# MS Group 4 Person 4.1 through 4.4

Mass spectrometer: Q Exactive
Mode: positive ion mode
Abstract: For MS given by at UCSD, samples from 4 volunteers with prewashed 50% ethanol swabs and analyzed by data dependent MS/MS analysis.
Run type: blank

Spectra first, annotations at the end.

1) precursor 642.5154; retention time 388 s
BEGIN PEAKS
[83.0870, 34];
[85.1018, 163] = C6H13+;
[87.0447, 78] = C4H7O2+;
[89.0602, 999] = C4H9O2+;
[90.0637, 43];
[97.1016, 42] = C7H13+;
[111.1171, 44] = C8H15+;
[112.0885, 34];
[117.0912, 135] = C6H13O2+;
[131.0723, 37];
[133.0860, 599] = C6H13O3+;
[134.0893, 46];
[173.1558, 32];
[177.1122, 237] = C8H17O4+;
[221.1386, 43] = C10H21O5+;
[299.2946, 58] = C19H39O2+;
[343.3257, 37];
[447.3553, 37];
[625.4891, 71] = C33H69O10+;
[642.5157, 48] = precursor
END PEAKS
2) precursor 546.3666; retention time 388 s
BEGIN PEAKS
[83.0869, 32];
[85.1018, 189] = C6H13+;
[89.0603, 999] = C4H9O2+;
[90.0645, 38];
[97.1017, 48] = C7H13+;
[133.0860, 618] = C6H13O3+;
[134.0898, 45];
[151.0969, 50] = C6H15O4+;
[177.1121, 138] = C8H17O4+;
[195.1255, 32];
[239.1488, 273] = C10H23O6+;
[240.1522, 41];
[299.2944, 48] = C19H39O2+;
[343.3186, 37];
[385.2389, 52];
[403.2496, 78];
[449.3263, 31];
[449.3834, 739] = C25H53O6+;
[450.3871, 241]
END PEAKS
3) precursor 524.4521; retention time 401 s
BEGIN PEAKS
[83.0861, 36];
[85.1017, 172] = C6H13+;
[87.0445, 43] = C4H7O2+;
[89.0602, 999];
[90.0636, 55];
[97.1017, 62] = C7H13+;
[111.1172, 43] = C8H15+;
[133.0860, 533];
[134.0894, 41];
[177.1122, 163];
[283.1749, 140] = C12H27O7+;
[313.3100, 45];
[447.3461, 35];
[507.4255, 192] = C28H59O7+;
[508.4282, 77]
END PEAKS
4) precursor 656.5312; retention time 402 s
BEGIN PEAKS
[83.0861, 54] = C6H11+;
[85.1017, 185] = C6H13+;
[87.0446, 81] = C4H7O2+;
[89.0602, 999];
[90.0635, 51];
[97.1015, 61] = C7H13+;
[99.0930, 40];
[111.1183, 40];
[112.0883, 34];
[117.0911, 111] = C6H13O2+;
[131.0714, 34];
[133.0860, 532];
[134.0909, 32];
[177.1120, 173];
[221.1419, 38];
[313.3106, 56] = C20H41O2+;
[357.3398, 31];
[415.2534, 49] = C18H39O10+;
[447.3540, 40];
[574.4465, 37];
[639.5052, 64] = C34H71O10+;
[640.5212, 39]
END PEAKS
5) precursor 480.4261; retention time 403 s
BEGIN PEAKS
[83.0860, 43] = C6H11+;
[85.1017, 186] = C6H13+;
[87.0446, 96] = C4H7O2+;
[89.0602, 999];
[90.0635, 49];
[97.1026, 43];
[133.0860, 584];
[151.0965, 59] = C6H15O4+;
[177.1121, 114];
[239.1488, 205] = C10H23O6+;
[313.3145, 42];
[447.3553, 40];
[463.3990, 264] = C26H55O6+;
[464.4021, 90]
END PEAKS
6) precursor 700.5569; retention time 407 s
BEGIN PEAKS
[85.1016, 158] = C6H13+;
[87.0446, 104] = C4H7O2+;
[89.0602, 999] = C4H9O2+;
[97.1022, 63] = C7H13+;
[112.0881, 38];
[117.0911, 154] = C6H13O2+;
[131.0715, 31];
[133.0860, 526] = C6H13O3+;
[134.0908, 57];
[173.1557, 75];
[177.1120, 217] = C8H17O4+;
[221.1404, 31];
[313.3120, 43] = C20H41O2+;
[447.3561, 55];
[574.4413, 50];
[575.4504, 70];
[618.4741, 81];
[619.4697, 32]
END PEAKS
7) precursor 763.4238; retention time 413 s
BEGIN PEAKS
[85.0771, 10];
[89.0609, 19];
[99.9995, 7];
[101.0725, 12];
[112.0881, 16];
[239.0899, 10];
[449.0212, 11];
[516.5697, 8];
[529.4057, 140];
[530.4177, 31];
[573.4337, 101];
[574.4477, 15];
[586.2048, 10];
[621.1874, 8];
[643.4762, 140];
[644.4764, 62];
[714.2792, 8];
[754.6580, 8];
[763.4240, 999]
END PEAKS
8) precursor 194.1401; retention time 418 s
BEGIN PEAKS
[83.0609, 328] = C4H7N2+;
[85.0766, 523] = C4H9N2+;
[97.0764, 471] = C5H9N2+;
[98.0718, 253] = C4H8N3+;
[109.0763, 370] = C6H9N2+;
[110.0716, 672] = C5H8N3+;
[111.0919, 855] = C6H11N2+;
[112.0873, 999] = C5H10N3+;
[122.0715, 301] = C6H8N3+;
[124.0872, 279] = C6H10N3+;
[136.0868, 848] = C7H10N3+;
[138.1023, 344] = C7H12N3+;
[149.0820, 630] = C7H9N4+;
[150.0663, 326];
[151.0996, 414];
[152.1199, 351];
[153.0766, 255];
[153.1133, 684] = C7H13N4+;
[177.1133, 785];
[178.1363, 242];
[179.1293, 260];
[194.1403, 848] = precursor
END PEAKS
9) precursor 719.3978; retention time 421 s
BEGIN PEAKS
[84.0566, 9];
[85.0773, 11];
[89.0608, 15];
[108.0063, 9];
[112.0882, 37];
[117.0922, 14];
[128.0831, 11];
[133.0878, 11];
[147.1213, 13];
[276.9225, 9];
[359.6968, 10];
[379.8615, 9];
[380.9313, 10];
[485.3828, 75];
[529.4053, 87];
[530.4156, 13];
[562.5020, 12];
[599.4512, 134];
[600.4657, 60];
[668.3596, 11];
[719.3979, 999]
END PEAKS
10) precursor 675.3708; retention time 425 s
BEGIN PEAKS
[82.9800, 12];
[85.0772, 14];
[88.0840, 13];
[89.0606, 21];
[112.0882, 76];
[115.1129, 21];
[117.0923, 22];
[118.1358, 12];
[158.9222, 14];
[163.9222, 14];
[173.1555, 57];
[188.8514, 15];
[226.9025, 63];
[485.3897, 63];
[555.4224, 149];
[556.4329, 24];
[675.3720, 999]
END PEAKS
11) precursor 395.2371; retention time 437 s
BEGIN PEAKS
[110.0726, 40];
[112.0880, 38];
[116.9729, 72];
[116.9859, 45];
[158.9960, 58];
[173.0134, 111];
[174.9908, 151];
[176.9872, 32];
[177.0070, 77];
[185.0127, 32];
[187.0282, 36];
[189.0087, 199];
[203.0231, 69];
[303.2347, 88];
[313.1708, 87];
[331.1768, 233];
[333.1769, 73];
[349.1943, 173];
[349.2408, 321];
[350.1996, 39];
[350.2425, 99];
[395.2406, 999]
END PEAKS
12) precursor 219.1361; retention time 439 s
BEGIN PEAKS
[95.0609, 228] = C5H7N2+;
[97.0766, 198] = C5H9N2+;
[109.0776, 261];
[110.0715, 622] = C5H8N3+;
[111.0919, 223] = C6H11N2+;
[112.0872, 524] = C5H10N3+;
[122.0714, 188] = C6H8N3+;
[124.0883, 155];
[134.0714, 171] = C7H8N3+;
[136.0869, 523] = C7H10N3+;
[137.0821, 999] = C6H9N4+;
[138.1028, 215] = C7H12N3+;
[151.0980, 263] = C7H11N4+;
[161.0840, 289];
[162.1045, 188];
[163.0996, 147];
[175.1000, 152];
[177.1158, 414];
[178.1112, 589];
[179.0927, 773];
[202.1085, 264] = C10H12N5+;
[219.1361, 642] = precursor
END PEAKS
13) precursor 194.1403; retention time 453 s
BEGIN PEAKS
[83.0610, 241] = C4H7N2+;
[85.0766, 572] = C4H9N2+;
[97.0765, 416] = C5H9N2+;
[98.0717, 225] = C4H8N3+;
[109.0763, 282] = C6H9N2+;
[110.0717, 604] = C5H8N3+;
[111.0804, 221];
[111.0919, 678] = C6H11N2+;
[112.0873, 999] = C5H10N3+;
[123.0682, 219];
[124.0869, 269] = C6H10N3+;
[135.0441, 716];
[136.0869, 826] = C7H10N3+;
[137.1090, 219];
[138.1043, 312];
[149.0822, 532] = C7H9N4+;
[150.0662, 233];
[151.0997, 243];
[152.1201, 298];
[153.1154, 497];
[177.1134, 627];
[194.1427, 687]
END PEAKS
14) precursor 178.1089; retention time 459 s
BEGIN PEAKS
[81.0453, 46] = C4H5N2+;
[83.0612, 42] = C4H7N2+;
[95.0609, 220] = C5H7N2+;
[96.0560, 70] = C4H6N3+;
[97.0765, 66] = C5H9N2+;
[109.0765, 47] = C6H9N2+;
[110.0716, 222] = C5H8N3+;
[111.0799, 62];
[111.0918, 68] = C6H11N2+;
[112.0873, 69] = C5H10N3+;
[119.0494, 88];
[120.0559, 73] = C6H6N3+;
[122.0714, 60] = C6H8N3+;
[134.0713, 49] = C7H8N3+;
[136.0872, 364] = C7H10N3+;
[137.0821, 999] = C6H9N4+;
[137.1071, 49];
[138.1022, 115] = C7H12N3+;
[154.0974, 67];
[161.0819, 87] = C8H9N4+;
[162.1023, 73];
[178.1083, 284] = precursor
END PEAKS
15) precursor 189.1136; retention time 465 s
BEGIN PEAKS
[104.0087, 25];
[107.0607, 584] = C6H7N2+;
[108.0641, 52];
[118.9495, 26];
[120.9652, 45];
[121.9732, 58];
[123.9727, 21];
[136.9598, 24];
[148.0868, 654] = C8H10N3+;
[149.0706, 21];
[149.0918, 54];
[172.0871, 22];
[189.1134, 999] = precursor
END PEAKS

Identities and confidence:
1 (642.5154): Composition C33H72NO10+; not identified further.
2 (546.3666): Ion C25H56NO9S+, likely [M+NH4]+ of C25H52O9S; structure open.
Possible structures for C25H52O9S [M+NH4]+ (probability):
CCCCCCCCCCCCCCCOCCOCCOCCOCCOCCOS(=O)(=O)O 47%
not listed 53%
3 (524.4521): Ion C28H62NO7+, likely [M+NH4]+ of C28H58O7; structure open.
Possible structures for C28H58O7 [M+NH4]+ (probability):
CCCCCCCCCCCCCCCCOCCOCCOCCOCCOCCOCCO 52%
not listed 48%
4 (656.5312): Composition C34H74NO10+; not identified further.
5 (480.4261): Ion C26H58NO6+, likely [M+NH4]+ of C26H54O6; structure open.
Possible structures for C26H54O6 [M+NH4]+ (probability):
2-[2-[2-[2-(2-hexadecoxyethoxy)ethoxy]ethoxy]ethoxy]ethanol, CCCCCCCCCCCCCCCCOCCOCCOCCOCCOCCO 48%
not listed 52%
6 (700.5569): Ion C36H78NO11+, likely [M+NH4]+ of C36H74O11; structure open. Likely class: Organooxygen compounds.
Possible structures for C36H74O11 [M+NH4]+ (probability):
CCCCCCCCCCCCCCCCOCCOCCOCCOCCOCCOCCOCCOCCOCCOCCO 50%
not listed 50%
7 (763.4238): Unknown.
8 (194.1401): Composition C9H16N5+; not identified further.
9 (719.3978): Unknown.
10 (675.3708): No annotation.
11 (395.2371): Not annotated.
12 (219.1361): Composition C10H15N6+; not identified further.
13 (194.1403): Composition C9H16N5+; not identified further.
14 (178.1089): Composition C8H12N5+; not identified further.
15 (189.1136): Composition C10H13N4+; not identified further.
